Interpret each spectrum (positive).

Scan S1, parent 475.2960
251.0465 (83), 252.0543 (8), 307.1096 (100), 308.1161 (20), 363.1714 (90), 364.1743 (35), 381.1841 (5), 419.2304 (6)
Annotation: Likely formula C28H43O4P ([M+H]+, ion C28H44O4P+). Likely class: Organic phosphoric acids and derivatives. Confidence 0.90. Retention time: 498 s.
Candidates for C28H43O4P [M+H]+, with the chance of each: bis(2,4-ditert-butylphenyl) hydrogen phosphate, CC(C)(C)c1ccc(OP(=O)(O)Oc2ccc(C(C)(C)C)cc2C(C)(C)C)c(C(C)(C)C)c1 0.30; bis(2,6-ditert-butylphenyl) hydrogen phosphate, CC(C)(C)c1cccc(C(C)(C)C)c1OP(=O)(O)Oc1c(C(C)(C)C)cccc1C(C)(C)C 0.07; CC(C)(C)CC(C)(C)c1ccc(OP(=O)(O)Oc2ccc(C(C)(C)CC(C)(C)C)cc2)cc1 0.04; bis(3,5-ditert-butylphenyl) hydrogen phosphate, CC(C)(C)c1cc(OP(=O)(O)Oc2cc(C(C)(C)C)cc(C(C)(C)C)c2)cc(C(C)(C)C)c1 0.03; something else 0.56
Annotated peaks: 363.1714 = C20H28O4P+; 308.1161 = C16H21O4P+•; 307.1096 = C16H20O4P+; 251.0465 = C12H12O4P+

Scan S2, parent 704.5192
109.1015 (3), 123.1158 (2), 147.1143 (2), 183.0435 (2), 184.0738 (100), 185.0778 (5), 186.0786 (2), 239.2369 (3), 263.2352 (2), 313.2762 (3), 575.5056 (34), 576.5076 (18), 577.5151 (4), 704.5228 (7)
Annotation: PC 30:1, C38H74NO8P, [M+H]+; phosphatidylcholine by its class-specific fragments. Retention time: 536 s.
Annotated peaks: 704.5228 = precursor; 576.5076 = C37H68O4+•; 575.5056 = C37H67O4+; 184.0738 = C5H15NO4P+

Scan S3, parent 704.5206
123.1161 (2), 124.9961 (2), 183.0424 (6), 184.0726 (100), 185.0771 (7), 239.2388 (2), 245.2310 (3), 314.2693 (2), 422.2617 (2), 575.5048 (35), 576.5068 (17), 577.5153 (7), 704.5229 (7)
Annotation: [M+H]+ of PC 30:1, C38H74NO8P (rule-based lipid annotation). Retention time: 537 s.
Annotated peaks: 704.5229 = precursor; 575.5048 = C37H67O4+; 184.0726 = C5H15NO4P+; 183.0424 = C5H12O5P+

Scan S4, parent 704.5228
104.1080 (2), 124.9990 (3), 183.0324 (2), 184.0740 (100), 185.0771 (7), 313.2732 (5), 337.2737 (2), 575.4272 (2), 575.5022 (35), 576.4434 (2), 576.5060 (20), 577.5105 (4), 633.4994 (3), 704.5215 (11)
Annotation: [M+H]+ of PC 30:1, C38H74NO8P (rule-based lipid annotation). Retention time: 539 s.
Annotated peaks: 704.5215 = precursor; 575.5022 = C37H67O4+; 313.2732 = C19H37O3+; 184.0740 = C5H15NO4P+

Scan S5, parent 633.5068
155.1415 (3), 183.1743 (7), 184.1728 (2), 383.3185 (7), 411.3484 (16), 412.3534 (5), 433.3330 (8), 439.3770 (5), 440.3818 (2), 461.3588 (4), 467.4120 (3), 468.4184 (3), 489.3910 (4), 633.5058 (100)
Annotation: Likely formula C37H70O6 ([M+Na]+, ion C37H70NaO6+). Likely class: Glycerolipids. Confidence 0.97. Retention time: 544 s.
Annotated peaks: 633.5058 = precursor; 489.3910 = C29H54NaO4+; 461.3588 = C27H50NaO4+; 411.3484 = C25H47O4+; 183.1743 = C12H23O+

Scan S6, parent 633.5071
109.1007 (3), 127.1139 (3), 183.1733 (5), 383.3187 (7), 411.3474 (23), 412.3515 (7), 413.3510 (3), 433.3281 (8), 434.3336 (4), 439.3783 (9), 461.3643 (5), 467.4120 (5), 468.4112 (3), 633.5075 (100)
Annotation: Likely formula C37H70O6 ([M+Na]+, ion C37H70NaO6+). Likely class: Glycerolipids. Confidence 0.98. Retention time: 545 s.
Annotated peaks: 633.5075 = precursor; 439.3783 = C27H51O4+; 433.3281 = C25H46NaO4+; 411.3474 = C25H47O4+; 183.1733 = C12H23O+; 109.1007 = C8H13+

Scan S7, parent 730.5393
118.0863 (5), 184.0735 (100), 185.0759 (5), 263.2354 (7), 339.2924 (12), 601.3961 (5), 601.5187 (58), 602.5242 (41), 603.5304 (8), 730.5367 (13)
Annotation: phosphatidylcholine; PC 32:2; C40H76NO8P; [M+H]+. Retention time: 554 s.
Annotated peaks: 730.5367 = precursor; 602.5242 = C35H73NO4P+; 601.5187 = C39H69O4+; 339.2924 = C24H37N+•; 263.2354 = C18H31O+; 184.0735 = C5H15NO4P+; 118.0863 = C5H12NO2+

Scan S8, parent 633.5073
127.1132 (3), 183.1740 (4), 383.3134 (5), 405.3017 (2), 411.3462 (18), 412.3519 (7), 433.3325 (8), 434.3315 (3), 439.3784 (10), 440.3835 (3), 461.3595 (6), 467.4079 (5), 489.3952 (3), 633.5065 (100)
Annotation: Likely formula C37H70O6 ([M+Na]+, ion C37H70NaO6+). Likely class: Glycerolipids. Confidence 0.99. Retention time: 561 s.
Annotated peaks: 633.5065 = precursor; 461.3595 = C27H50NaO4+; 439.3784 = C27H51O4+; 183.1740 = C12H23O+

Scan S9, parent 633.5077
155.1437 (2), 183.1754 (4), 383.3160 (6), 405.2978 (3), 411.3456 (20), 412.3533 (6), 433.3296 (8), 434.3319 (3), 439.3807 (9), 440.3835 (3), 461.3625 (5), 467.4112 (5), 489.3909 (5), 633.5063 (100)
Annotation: Likely formula C37H70O6 ([M+Na]+, ion C37H70NaO6+). Likely class: Glycerolipids. Confidence 0.99. Retention time: 565 s.
Annotated peaks: 633.5063 = precursor; 489.3909 = C29H54NaO4+; 467.4112 = C29H55O4+; 433.3296 = C25H46NaO4+; 405.2978 = C23H42NaO4+; 383.3160 = C23H43O4+; 155.1437 = C10H19O+

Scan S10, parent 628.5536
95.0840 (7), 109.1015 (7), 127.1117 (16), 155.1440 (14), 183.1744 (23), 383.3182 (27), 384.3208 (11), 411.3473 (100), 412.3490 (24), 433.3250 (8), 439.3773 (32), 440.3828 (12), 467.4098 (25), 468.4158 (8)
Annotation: [M+NH4]+ of TG 34:0, C37H70O6 (rule-based lipid annotation). Retention time: 565 s.
Annotated peaks: 467.4098 = C29H55O4+; 439.3773 = C27H51O4+; 411.3473 = C25H47O4+; 183.1744 = C12H23O+; 127.1117 = C8H15O+; 109.1015 = C8H13+

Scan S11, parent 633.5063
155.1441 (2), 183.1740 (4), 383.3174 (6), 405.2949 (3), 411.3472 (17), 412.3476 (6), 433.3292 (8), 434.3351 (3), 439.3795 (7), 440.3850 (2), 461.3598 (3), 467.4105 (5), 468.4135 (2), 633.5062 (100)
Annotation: Likely formula C37H70O6 ([M+Na]+, ion C37H70NaO6+). Likely class: Glycerolipids. Confidence 0.99. Retention time: 566 s.
Annotated peaks: 633.5062 = precursor; 467.4105 = C29H55O4+; 461.3598 = C27H50NaO4+; 439.3795 = C27H51O4+; 433.3292 = C25H46NaO4+; 411.3472 = C25H47O4+; 383.3174 = C23H43O4+; 183.1740 = C12H23O+

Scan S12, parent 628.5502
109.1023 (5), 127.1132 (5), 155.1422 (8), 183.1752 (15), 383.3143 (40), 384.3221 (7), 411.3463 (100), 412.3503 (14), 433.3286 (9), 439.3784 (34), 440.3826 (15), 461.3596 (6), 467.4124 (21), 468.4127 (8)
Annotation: [M+NH4]+ of TG 34:0, C37H70O6 (rule-based lipid annotation). Retention time: 566 s.
Annotated peaks: 439.3784 = C27H51O4+; 411.3463 = C25H47O4+; 383.3143 = C23H43O4+; 183.1752 = C12H23O+; 155.1422 = C10H19O+

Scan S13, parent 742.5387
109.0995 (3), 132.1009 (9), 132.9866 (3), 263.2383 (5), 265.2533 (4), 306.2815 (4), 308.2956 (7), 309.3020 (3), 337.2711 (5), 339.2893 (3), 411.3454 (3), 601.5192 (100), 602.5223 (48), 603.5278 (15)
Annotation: phosphatidylethanolamine; PE 36:3; C41H76NO8P; [M+H]+. Retention time: 573 s.
Annotated peaks: 601.5192 = C39H69O4+; 308.2956 = C20H38NO+; 265.2533 = C18H33O+; 132.1009 = C6H14NO2+

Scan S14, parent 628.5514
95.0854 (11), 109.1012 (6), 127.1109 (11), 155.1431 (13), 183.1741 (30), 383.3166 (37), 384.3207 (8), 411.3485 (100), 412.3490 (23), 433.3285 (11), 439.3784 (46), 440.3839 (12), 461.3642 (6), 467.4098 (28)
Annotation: Lipid: TG 34:0 (C37H70O6, [M+NH4]+). Retention time: 579 s.
Annotated peaks: 467.4098 = C29H55O4+; 439.3784 = C27H51O4+; 411.3485 = C25H47O4+; 383.3166 = C23H43O4+; 183.1741 = C12H23O+; 155.1431 = C10H19O+; 127.1109 = C8H15O+; 109.1012 = C8H13+; 95.0854 = C7H11+

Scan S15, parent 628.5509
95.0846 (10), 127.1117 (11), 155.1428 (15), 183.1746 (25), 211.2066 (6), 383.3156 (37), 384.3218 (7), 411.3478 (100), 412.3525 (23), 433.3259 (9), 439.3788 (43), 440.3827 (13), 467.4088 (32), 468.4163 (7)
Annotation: Lipid: TG 34:0 (C37H70O6, [M+NH4]+). Sum composition; the individual chains are not resolved. Retention time: 581 s.
Annotated peaks: 467.4088 = C29H55O4+; 439.3788 = C27H51O4+; 411.3478 = C25H47O4+; 383.3156 = C23H43O4+; 211.2066 = C14H27O+; 183.1746 = C12H23O+; 155.1428 = C10H19O+; 127.1117 = C8H15O+; 95.0846 = C7H11+

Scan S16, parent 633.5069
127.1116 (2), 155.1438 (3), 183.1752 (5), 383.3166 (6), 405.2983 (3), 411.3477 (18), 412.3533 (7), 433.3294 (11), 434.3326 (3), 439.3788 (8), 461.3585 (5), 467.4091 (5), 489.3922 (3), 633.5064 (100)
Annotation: Likely formula C37H70O6 ([M+Na]+, ion C37H70NaO6+). Likely class: Glycerolipids. Confidence 0.99. Retention time: 584 s.
Annotated peaks: 633.5064 = precursor; 489.3922 = C29H54NaO4+; 461.3585 = C27H50NaO4+; 439.3788 = C27H51O4+; 433.3294 = C25H46NaO4+; 411.3477 = C25H47O4+; 405.2983 = C23H42NaO4+; 383.3166 = C23H43O4+; 183.1752 = C12H23O+; 155.1438 = C10H19O+; 127.1116 = C8H15O+

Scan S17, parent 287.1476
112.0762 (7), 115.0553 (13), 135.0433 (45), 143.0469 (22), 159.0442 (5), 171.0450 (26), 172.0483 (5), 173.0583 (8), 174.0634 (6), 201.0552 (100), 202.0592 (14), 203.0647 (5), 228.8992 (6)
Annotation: Unknown. Retention time: 595 s.

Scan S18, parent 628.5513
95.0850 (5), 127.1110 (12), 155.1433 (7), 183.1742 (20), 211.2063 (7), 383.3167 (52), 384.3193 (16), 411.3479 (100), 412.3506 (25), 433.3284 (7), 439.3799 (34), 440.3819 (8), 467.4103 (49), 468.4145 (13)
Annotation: Level 3: TG 34:0 | C37H70O6 | [M+NH4]+. Retention time: 596 s.
Annotated peaks: 467.4103 = C29H55O4+; 439.3799 = C27H51O4+; 411.3479 = C25H47O4+; 383.3167 = C23H43O4+; 211.2063 = C14H27O+; 183.1742 = C12H23O+; 155.1433 = C10H19O+; 127.1110 = C8H15O+; 95.0850 = C7H11+

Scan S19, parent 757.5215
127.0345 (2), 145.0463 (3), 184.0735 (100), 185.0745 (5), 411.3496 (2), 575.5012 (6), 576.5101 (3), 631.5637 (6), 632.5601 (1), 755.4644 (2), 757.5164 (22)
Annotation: Not annotated. Retention time: 598 s.

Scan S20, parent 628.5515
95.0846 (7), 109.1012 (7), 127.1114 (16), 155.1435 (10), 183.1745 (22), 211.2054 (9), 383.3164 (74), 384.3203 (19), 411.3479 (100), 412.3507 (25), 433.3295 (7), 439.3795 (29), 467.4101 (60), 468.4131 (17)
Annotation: Lipid: TG 34:0 (C37H70O6, [M+NH4]+). Retention time: 601 s.
Annotated peaks: 467.4101 = C29H55O4+; 439.3795 = C27H51O4+; 411.3479 = C25H47O4+; 383.3164 = C23H43O4+; 211.2054 = C14H27O+; 183.1745 = C12H23O+; 155.1435 = C10H19O+; 127.1114 = C8H15O+; 109.1012 = C8H13+; 95.0846 = C7H11+

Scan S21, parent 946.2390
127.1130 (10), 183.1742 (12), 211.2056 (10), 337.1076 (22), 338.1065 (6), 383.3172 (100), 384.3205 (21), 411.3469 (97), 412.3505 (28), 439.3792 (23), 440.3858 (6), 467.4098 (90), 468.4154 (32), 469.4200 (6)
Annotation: No confident match or formula. Retention time: 608 s.

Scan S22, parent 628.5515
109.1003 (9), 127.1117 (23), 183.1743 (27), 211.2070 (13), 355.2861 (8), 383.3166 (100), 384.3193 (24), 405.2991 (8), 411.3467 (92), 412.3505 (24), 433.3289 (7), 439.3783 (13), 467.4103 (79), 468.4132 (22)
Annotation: Lipid: TG 34:0 (C37H70O6, [M+NH4]+). Retention time: 612 s.
Annotated peaks: 467.4103 = C29H55O4+; 439.3783 = C27H51O4+; 411.3467 = C25H47O4+; 383.3166 = C23H43O4+; 183.1743 = C12H23O+; 127.1117 = C8H15O+; 109.1003 = C8H13+

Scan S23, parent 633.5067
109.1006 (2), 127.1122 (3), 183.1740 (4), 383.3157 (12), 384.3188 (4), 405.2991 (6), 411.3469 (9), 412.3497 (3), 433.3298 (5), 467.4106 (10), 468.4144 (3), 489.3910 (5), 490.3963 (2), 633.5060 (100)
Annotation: Likely formula C37H70O6 ([M+Na]+, ion C37H70NaO6+). Likely class: Glycerolipids. Confidence 0.97. Retention time: 614 s.
Annotated peaks: 633.5060 = precursor; 489.3910 = C29H54NaO4+; 467.4106 = C29H55O4+; 433.3298 = C25H46NaO4+; 411.3469 = C25H47O4+; 405.2991 = C23H42NaO4+; 383.3157 = C23H43O4+; 183.1740 = C12H23O+; 127.1122 = C8H15O+; 109.1006 = C8H13+

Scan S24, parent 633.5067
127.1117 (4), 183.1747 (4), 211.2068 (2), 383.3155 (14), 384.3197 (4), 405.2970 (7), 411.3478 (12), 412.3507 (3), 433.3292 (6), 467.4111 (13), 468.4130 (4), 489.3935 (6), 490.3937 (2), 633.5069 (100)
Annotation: Likely formula C37H70O6 ([M+Na]+, ion C37H70NaO6+). Likely class: Glycerolipids. Confidence 0.96. Retention time: 615 s.
Annotated peaks: 633.5069 = precursor; 489.3935 = C29H54NaO4+; 467.4111 = C29H55O4+; 433.3292 = C25H46NaO4+; 411.3478 = C25H47O4+; 405.2970 = C23H42NaO4+; 383.3155 = C23H43O4+; 183.1747 = C12H23O+; 127.1117 = C8H15O+

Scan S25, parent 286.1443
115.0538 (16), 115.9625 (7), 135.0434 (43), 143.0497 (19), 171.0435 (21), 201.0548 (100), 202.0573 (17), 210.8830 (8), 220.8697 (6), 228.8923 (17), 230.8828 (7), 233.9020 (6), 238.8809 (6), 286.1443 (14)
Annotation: The ion is C17H20NO3+. Likely class: Benzodioxoles. Confidence 1.00. Retention time: 628 s.
Annotated peaks: 286.1443 = precursor; 201.0548 = C12H9O3+ loss of C5H11N; 171.0435 = C11H7O2+; 143.0497 = C10H7O+; 135.0434 = C8H7O2+; 115.0538 = C9H7+

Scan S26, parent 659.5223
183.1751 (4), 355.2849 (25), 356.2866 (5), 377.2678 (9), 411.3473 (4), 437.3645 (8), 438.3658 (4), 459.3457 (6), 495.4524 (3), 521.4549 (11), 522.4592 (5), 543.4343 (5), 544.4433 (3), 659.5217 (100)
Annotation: Likely formula C39H72O6 ([M+Na]+, ion C39H72NaO6+). Confidence 0.98. Retention time: 630 s.
Annotated peaks: 659.5217 = precursor; 495.4524 = C33H60NaO+; 459.3457 = C27H48NaO4+; 437.3645 = C27H49O4+; 411.3473 = C25H47O4+; 355.2849 = C21H39O4+; 183.1751 = C12H23O+

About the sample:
MS platform: maXis
Method: C18 RP-UHPLC positive maXis
Run type: blank
Dataset: GFOP - Food - Plate16 fruit/veg
Accession: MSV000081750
